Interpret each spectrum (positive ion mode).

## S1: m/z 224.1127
206.1023; 1000 [C8H16NO5+] | 188.0916; 639 [C8H14NO4+] | 126.0549; 387 [C6H8NO2+] | 140.0705; 298 [C7H10NO2+] | 158.0812; 284 [C7H12NO3+] | 74.0612; 280 | 62.0613; 276 | 97.0283; 227 [C5H5O2+] | 86.0610; 204 [C4H8NO+] | 143.0189; 173 | 224.1122; 167 [C8H18NO6+ precursor] | 84.0453; 157 [C4H6NO+] | 170.0812; 118 [C8H12NO3+] | 139.0584; 111
Call: C8H18NO6+; most likely C8H17NO6 as [M+H]+. No structure assigned. Class: Organooxygen compounds. Estimated probability 0.92. Retention 20 s.
Structure candidates for C8H17NO6 [M+H]+, most likely first: O=CC(NCCO)C(O)C(O)C(O)CO (in silico), p=0.12 | 3-(2-hydroxyethylamino)-6-(hydroxymethyl)oxane-2,4,5-triol, OCCNC1C(O)OC(CO)C(O)C1O, p=0.07 | OCCNCC1OC(O)(CO)C(O)C1O, p=0.04 | not listed, p=0.77

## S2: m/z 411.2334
411.2336; 1000 [C17H35N2O9+ precursor] | 230.1386; 986 [C11H20NO4+] | 246.1333; 828 [C11H20NO5+] | 84.0808; 805 [C5H10N+] | 212.1280; 780 [C11H18NO3+] | 214.1436; 741 [C11H20NO3+] | 178.1225; 554 [C11H16NO+] | 95.0491; 553 [C6H7O+] | 196.1330; 490 [C11H18NO2+] | 375.2126; 456 [C17H31N2O7+] | 86.0965; 391 [C5H12N+] | 98.0964; 325 [C6H12N+] | 156.1020; 293 [C8H14NO2+] | 265.1754; 292 [C11H25N2O5+]
Call: C17H35N2O9+; most likely C17H34N2O9 as [M+H]+. No structure assigned. Estimated probability 0.92. Retention 20 s.

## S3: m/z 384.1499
138.0549; 1000 [C7H8NO2+] | 204.0867; 811 [C8H14NO5+] | 168.0655; 426 [C8H10NO3+] | 186.0760; 399 [C8H12NO4+] | 126.0549; 363 [C6H8NO2+] | 144.0654; 196 [C6H10NO3+] | 222.0972; 133 [C8H16NO6+] | 86.0965; 73 [C5H12N+] | 84.0444; 66 [C4H6NO+] | 132.1019; 66 [C6H14NO2+] | 98.0600; 45 [C5H8NO+] | 85.0285; 33 | 205.0902; 30
Call: [M+H]+ of C14H25NO11: Gal.beta.1-4GlcNAc, CC(=O)NC1C(O)OC(CO)C(OC2OC(CO)C(O)C(O)C2O)C1O, or an isomer much like it. Class: Organooxygen compounds. Estimated probability 0.99. Retention 21 s.
Structure candidates for C14H25NO11 [M+H]+, most likely first: Gal.beta.1-4GlcNAc, CC(=O)NC1C(O)OC(CO)C(OC2OC(CO)C(O)C(O)C2O)C1O, p=0.27 | Glycan Lacto-N-biose, CC(=O)NC1C(O)OC(CO)C(O)C1OC1OC(CO)C(O)C(O)C1O, p=0.14 | beta-Galp-(1->6)-GlcNAcp, CC(=O)NC1C(O)OC(COC2OC(CO)C(O)C(O)C2O)C(O)C1O, p=0.07 | beta-GalpNAc-(1->2)-Galp, CC(=O)NC1C(OC2C(O)OC(CO)C(O)C2O)OC(CO)C(O)C1O, p=0.03 | not listed, p=0.49

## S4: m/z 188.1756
72.0810; 1000 [C4H10N+] | 100.0756; 736 [C5H10NO+] | 116.0705; 316 | 171.1491; 281 [C9H19N2O+] | 188.1756; 208 [C9H22N3O+ precursor] | 142.1226; 196 [C8H16NO+] | 170.1174; 158 | 86.0964; 131 [C5H12N+] | 84.0808; 124 [C5H10N+] | 101.0596; 119 | 88.0757; 112 [C4H10NO+] | 117.1021; 100 [C5H13N2O+] | 70.0653; 89 [C4H8N+] | 57.0339; 79 [C3H5O+]
Call: C9H22N3O+; most likely C9H21N3O as [M+H]+. No structure assigned. Estimated probability 0.97. Retention 21 s.
Structure candidates for C9H21N3O [M+H]+, most likely first: N1-Acetylspermidine, CC(=O)NCCCNCCCCN, p=0.28 | not listed, p=0.72

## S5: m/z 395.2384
230.1386; 1000 [C11H20NO4+] | 214.1436; 870 [C11H20NO3+] | 84.0808; 777 [C5H10N+] | 95.0491; 745 [C6H7O+] | 178.1225; 684 [C11H16NO+] | 196.1330; 612 [C11H18NO2+] | 395.2384; 497 [C17H35N2O8+ precursor] | 359.2179; 330 [C17H31N2O6+] | 86.0964; 302 [C5H12N+] | 156.1019; 282 [C8H14NO2+] | 232.1541; 281 [C11H22NO4+] | 249.1806; 270 [C11H25N2O4+] | 98.0964; 224 [C6H12N+] | 158.1175; 175 [C8H16NO2+]
Call: C17H35N2O8+; most likely C17H34N2O8 as [M+H]+. No structure assigned. Estimated probability 0.97. Retention 22 s.

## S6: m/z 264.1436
246.1333; 1000 [C11H20NO5+] | 228.1230; 214 [C11H18NO4+] | 210.1124; 178 [C11H16NO3+] | 200.1279; 88 [C10H18NO3+] | 101.0596; 86 | 264.1436; 76 [C11H22NO6+ precursor] | 84.0808; 73 [C5H10N+] | 247.1369; 67 | 100.0756; 63 [C5H10NO+] | 142.0862; 63 [C7H12NO2+] | 130.0862; 55 [C6H12NO2+] | 112.0756; 51 [C6H10NO+] | 192.1017; 50 [C11H14NO2+] | 111.0440; 35 [C6H7O2+]
Call: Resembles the [M+H]+ spectrum of a known compound (CC(CO)NC(C=O)C(O)C(O)C(O)CO, m/z 238.1285); the precursor differs by +C2H2. Likely C11H21NO6, observed as [M+H]+. The link is tentative. Retention 22 s.

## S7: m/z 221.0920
175.0865; 1000 [C10H11N2O+] | 158.0600; 633 [C10H8NO+] | 157.0760; 504 [C10H9N2+] | 130.0650; 395 [C9H8N+] | 203.0813; 386 [C11H11N2O2+] | 90.0549; 333 [C3H8NO2+] | 132.0443; 164 [C8H6NO+] | 193.0738; 115 [C10H11NO3+•] | 193.0018; 110 | 221.0919; 109 [C11H13N2O3+ precursor] | 174.9914; 107 | 74.0602; 90 [C3H8NO+] | 72.0810; 89 | 202.1072; 84
Call: C11H13N2O3+; most likely C11H12N2O3 as [M+H]+. No structure assigned. Estimated probability 0.91. Retention 25 s.
Structure candidates for C11H12N2O3 [M+H]+, most likely first: Oxindolylalanine, NC(CC1C(=O)Nc2ccccc21)C(=O)O, p=0.38 | 2-amino-3-(3-hydroxyindol-3-yl)propanoic acid, NC(CC1(O)C=Nc2ccccc21)C(=O)O, p=0.06 | O=CC1CC2(O)c3ccccc3NC2(O)N1, p=0.04 | not listed, p=0.52

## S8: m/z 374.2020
195.1227; 1000 [C8H19O5+] | 89.0597; 445 [C4H9O2+] | 120.0808; 385 | 166.0863; 339 [C9H12NO2+] | 133.0859; 250 | 151.0964; 47 [C6H15O4+] | 177.1120; 45 [C8H17O4+] | 107.0702; 44 [C4H11O3+] | 196.1263; 40
Call: Ion formula C14H32NO10+; adduct and structure open. Estimated probability 1.00. Retention 27 s.

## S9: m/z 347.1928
86.0965; 1000 [C5H12N+] | 129.1021; 270 [C6H13N2O+] | 201.1233; 261 [C9H17N2O3+] | 72.0810; 258 [C4H10N+] | 84.0808; 214 [C5H10N+] | 173.1284; 210 [C8H17N2O2+] | 187.1440; 208 [C9H19N2O2+] | 216.0981; 160 [C8H14N3O4+] | 217.0820; 151 [C8H13N2O5+] | 228.1342; 128 [C10H18N3O3+] | 74.0602; 128 [C3H8NO+] | 130.0498; 122 [C5H8NO3+] | 200.1399; 120 [C9H18N3O2+] | 183.1126; 103 [C9H15N2O2+]
Call: C14H27N4O6+; most likely C14H26N4O6 as [M+H]+. No structure assigned. Estimated probability 0.90. Retention 31 s.
Structure candidates for C14H26N4O6 [M+H]+, most likely first: Ile-Gln-Ser, CCC(C)C(N)C(=O)NC(CCC(N)=O)C(=O)NC(CO)C(=O)O, p=0.06 | Leu-Gln-Ser, CC(C)CC(N)C(=O)NC(CCC(N)=O)C(=O)NC(CO)C(=O)O, p=0.06 | not listed, p=0.88

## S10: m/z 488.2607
230.1390; 1000 [C11H20NO4+] | 70.0654; 773 [C4H8N+] | 213.1226; 633 [C10H17N2O3+] | 404.2195; 470 [C21H30N3O5+] | 212.1281; 453 [C11H18NO3+] | 261.1594; 423 [C15H21N2O2+] | 309.1800; 394 [C16H25N2O4+] | 452.2400; 322 [C22H34N3O7+] | 73.0285; 313 [C3H5O2+] | 291.1697; 288 [C16H23N2O3+] | 86.0964; 274 [C5H12N+] | 164.1070; 215 [C10H14NO+] | 434.2284; 197 [C22H32N3O6+] | 89.0598; 195 [C4H9O2+]
Call: C22H38N3O9+; most likely C22H37N3O9 as [M+H]+. No structure assigned. Estimated probability 0.97. Retention 42 s.
Structure candidates for C22H37N3O9 [M+H]+, most likely first: CC(C)CC(NCC(=O)C(O)C(O)C(O)CO)C(=O)N1CCCC1C(=O)N1CCCC1C(=O)O (in silico), p=0.12 | CCC(C)C(NCC(=O)C(O)C(O)C(O)CO)C(=O)N1CCCC1C(=O)N1CCCC1C(=O)O (in silico), p=0.04 | not listed, p=0.84

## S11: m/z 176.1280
102.0549; 1000 [C4H8NO2+] | 58.0656; 826 [C3H8N+] | 149.0122; 739 | 130.1226; 626 [C7H16NO+] | 74.0602; 490 [C3H8NO+] | 56.0499; 312 [C3H6N+] | 84.9598; 287 | 176.1287; 226 [C8H18NO3+ precursor] | 56.9652; 222 | 131.0015; 195 | 74.0239; 185 [C2H4NO2+] | 167.0226; 184 | 125.0025; 156 | 128.9507; 154
Call: C8H18NO3+; most likely C8H17NO3 as [M+H]+. No structure assigned. Class: Carboxylic acids and derivatives. Estimated probability 0.99. Retention 54 s.
Structure candidates for C8H17NO3 [M+H]+, most likely first: 2-amino-4-butoxybutanoic acid, CCCCOCCC(N)C(=O)O, p=0.15 | not listed, p=0.85

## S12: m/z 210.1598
210.1608; 1000 [C11H20N3O+ precursor] | 86.0965; 956 [C5H12N+] | 110.0600; 474 [C6H8NO+] | 193.1335; 456 [C11H17N2O+] | 125.0709; 454 [C6H9N2O+] | 84.0808; 388 [C5H10N+] | 98.0600; 362 [C5H8NO+] | 136.0757; 342 [C8H10NO+] | 84.9598; 274 | 186.9651; 269 | 164.1068; 243 [C10H14NO+] | 113.1072; 224 [C6H13N2+] | 201.0066; 217 | 170.0175; 207
Call: C11H20N3O+; most likely C11H19N3O as [M+H]+. No structure assigned. Estimated probability 0.83. Retention 89 s.

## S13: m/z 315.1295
189.0756; 1000 [C8H13O5+] | 127.0614; 737 [C4H7N4O+] | 87.0441; 696 [C4H7O2+] | 128.0454; 673 [C4H6N3O2+] | 110.0348; 549 [C4H4N3O+] | 103.0389; 429 [C4H7O3+] | 57.0339; 370 [C3H5O+] | 89.0597; 302 [C4H9O2+] | 69.0338; 268 [C4H5O+] | 97.0284; 235 [C5H5O2+] | 115.0390; 179 [C5H7O3+] | 175.0964; 142 [C8H15O4+] | 116.0705; 142 [C5H10NO2+] | 133.0859; 131
Call: C12H19N4O6+; most likely C12H18N4O6 as [M+H]+. No structure assigned. Estimated probability 0.98. Retention 96 s.
Structure candidates for C12H18N4O6 [M+H]+, most likely first: CCC(=O)OCC1OC(n2cnc(C(N)=O)c2N)C(O)C1O (in silico), p=0.13 | CCC(=O)OC1C(O)C(CO)OC1n1cnc(C(N)=O)c1N (in silico), p=0.07 | CCC(=O)OC1C(CO)OC(n2cnc(C(N)=O)c2N)C1O (in silico), p=0.04 | not listed, p=0.76

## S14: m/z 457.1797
457.1807; 1000 [C19H26N6NaO6+ precursor] | 439.1700; 709 [C19H24N6NaO5+] | 331.1723; 343 [C12H23N6O5+] | 411.1395; 279 [C17H20N6NaO5+] | 70.0654; 177 [C4H8N+] | 87.0440; 169 [C4H7O2+] | 373.1758; 123 | 287.1461; 115 | 89.0597; 62 [C4H9O2+] | 367.1115; 55 [C15H16N6NaO4+] | 269.1355; 54 | 393.2089; 54 | 136.0752; 51 [C8H10NO+] | 323.0872; 43 [C13H12N6NaO3+]
Call: Formula C19H26N6O6 ([M+Na]+), rings plus double bonds: 10. No structure assigned. Retention 113 s.

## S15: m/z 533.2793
89.0597; 1000 [C4H9O2+] | 133.0859; 590 | 177.1121; 166 [C8H17O4+] | 371.2276; 116 [C16H35O9+] | 70.0654; 58 | 87.0441; 45 [C4H7O2+] | 330.2013; 32 | 437.2349; 32
Call: C22H45O14+; most likely C22H44O14 as [M+H]+. No structure assigned. Estimated probability 0.93. Retention 133 s.
Structure candidates for C22H44O14 [M+H]+, most likely first: OCCOCCOCCOCCOCCOCCOCCOCCOC1OC(CO)C(O)C(O)C1O (in silico), p=0.19 | not listed, p=0.81

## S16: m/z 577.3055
89.0597; 1000 [C4H9O2+] | 133.0859; 617 | 177.1121; 149 [C8H17O4+] | 415.2541; 61 [C18H39O10+] | 87.0441; 52 [C4H7O2+] | 205.0909; 46
Call: C24H49O15+; most likely C24H48O15 as [M+H]+. No structure assigned. Estimated probability 0.90. Retention 144 s.
Structure candidates for C24H48O15 [M+H]+, most likely first: OCCOCCOCCOCCOCCOCCOCCOCCOCCOC1OC(CO)C(O)C(O)C1O (in silico), p=0.22 | not listed, p=0.78

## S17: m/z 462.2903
89.0597; 1000 [C4H9O2+] | 133.0859; 635 | 101.0597; 167 | 145.0859; 159 | 87.0441; 145 [C4H7O2+] | 177.1121; 116 [C8H17O4+] | 445.2644; 94 [C19H41O11+] | 57.0339; 78 | 86.0965; 45 | 195.1227; 37 | 70.0654; 37 | 189.1118; 32
Call: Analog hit: undecaethylene glycol | OCCOCCOCCOCCOCCOCCOCCOCCOCCOCCOCCO | [M+NH4]+ | delta -58.0419 | -C3H6O. That gives C19H40O11 ([M+NH4]+). The formula is firmer than the structure. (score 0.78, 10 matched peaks). Retention 146 s.

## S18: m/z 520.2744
279.1335; 1000 [C14H19N2O4+] | 70.0654; 999 [C4H8N+] | 89.0597; 718 | 133.0859; 462 | 143.1180; 237 [C7H15N2O+] | 103.0390; 233 [C4H7O3+] | 171.1129; 196 [C8H15N2O2+] | 87.0441; 145 [C4H7O2+] | 177.1121; 138 | 350.1714; 67 [C17H24N3O5+] | 280.1371; 63 | 86.0965; 63 [C5H12N+] | 141.1021; 57 [C7H13N2O+] | 169.0974; 54 [C8H13N2O2+]
Call: C25H38N5O7+; most likely C25H37N5O7 as [M+H]+. No structure assigned. Estimated probability 0.92. Retention 164 s.

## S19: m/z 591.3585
89.0597; 1000 [C4H9O2+] | 133.0859; 546 | 87.0442; 196 [C4H7O2+] | 177.1123; 115 [C8H17O4+] | 103.0389; 97 | 131.0705; 55 [C6H11O3+] | 72.0811; 47 | 99.0441; 36 | 447.3459; 32
Call: Level 3: C26H54O14 | [M+H]+ | HO-PEG13-OH or isomer | OCCOCCOCCOCCOCCOCCOCCOCCOCCOCCOCCOCCOCCO. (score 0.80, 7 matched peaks). Retention 172 s.

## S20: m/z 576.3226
89.0598; 1000 [C4H9O2+] | 145.0496; 887 [C6H9O4+] | 133.0860; 531 | 99.0441; 295 [C5H7O2+] | 233.1022; 212 [C10H17O6+] | 101.0597; 168 [C5H9O2+] | 87.0441; 156 [C4H7O2+] | 189.0759; 150 [C8H13O5+] | 337.1694; 149 | 177.1123; 137 [C8H17O4+] | 277.1277; 90 [C12H21O7+] | 101.0233; 68 [C4H5O3+] | 337.6721; 44 | 73.0285; 43 [C3H5O2+]
Call: C24H50NO14+; most likely C24H46O14 as [M+NH4]+. No structure assigned. Estimated probability 0.99. Retention 185 s.
Structure candidates for C24H46O14 [M+NH4]+, most likely first: O=C(O)CCC(=O)OCCOCCOCCOCCOCCOCCOCCOCCOCCOCCO (in silico), p=0.16 | not listed, p=0.84

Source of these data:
Organism or sample type: Homo sapiens
MS platform: Q Exactive
Study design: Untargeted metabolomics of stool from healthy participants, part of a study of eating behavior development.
Method: C18 RP-UHPLC, Q Exactive, positive mode
Extract: ethanol-water (9:1)
Material: stool
Clinical group: healthy
Study: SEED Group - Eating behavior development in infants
Tags: Metabolomics
